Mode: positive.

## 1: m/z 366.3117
strong (>30%): 366.3122 [precursor]
medium (5-30%): 306.2795 [C20H36NO+ (loss of CH4N2O)] 308.2953 [C20H38NO+ (loss of CH2N2O)]
weak (<5%): 101.0599 [C5H9O2+] 109.1014 [C8H13+] 111.0806 [C7H11O+] 123.0417 123.0806 [C8H11O+] 153.0912 [C9H13O2+] 237.1098 252.2128 307.2827 348.3006 [C21H38N3O+ (loss of H2O)] 350.3173
Assignment: Best ion formula, uncertain: C21H40N3O2+. Confidence 0.73. Retention 334 s.

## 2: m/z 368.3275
strong (>30%): 310.3109 [C20H40NO+ (loss of CH2N2O)] 368.3279 [precursor]
medium (5-30%): 308.2953 [C20H38NO+ (loss of CH4N2O)] 309.2989 352.3328
weak (<5%): 123.0807 [C8H11O+]
Assignment: Level 4: C21H41N3O2 | [M+H]+. Retention 366 s.

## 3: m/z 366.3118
strong (>30%): 308.2953 [C20H38NO+ (loss of CH2N2O)] 366.3121 [precursor]
medium (5-30%): 306.2795 [C20H36NO+ (loss of CH4N2O)] 350.3174
weak (<5%): 237.1098 307.2831
Assignment: Best ion formula, uncertain: C21H40N3O2+. Confidence 0.73. Retention 346 s.

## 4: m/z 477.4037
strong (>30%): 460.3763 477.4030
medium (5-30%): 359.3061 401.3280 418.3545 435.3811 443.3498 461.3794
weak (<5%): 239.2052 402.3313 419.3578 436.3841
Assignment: No annotation. Retention 317 s.

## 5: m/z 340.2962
strong (>30%): 280.2639 [C18H34NO+ (loss of CH4N2O)] 340.2964 [precursor]
weak (<5%): 281.2672
Assignment: C19H38N3O2+; most likely C19H37N3O2 as [M+H]+. No structure assigned. Confidence 0.96. Retention 400 s.
Ranked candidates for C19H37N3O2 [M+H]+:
0.08 CCCCCCCCCCCCCCC(=CC(=O)O)CN=C(N)N (in silico)
0.06 18-(diaminomethylideneamino)octadec-9-enoic acid, NC(N)=NCCCCCCCCC=CCCCCCCCC(=O)O
0.86 other

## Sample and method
Species: Paraburkholderia sp. GV073
Acquired on: Q Exactive
Run details: extract: methanol-water (1:1); method: C18 reverse phase, positive mode, Q Exactive; medium: R2A; strain: Paraburkholderia sp. GV073; material: culture supernatant
Dataset: Populus trees 153 microbial isolates
Tags: Populus tree, Plant-microbiome
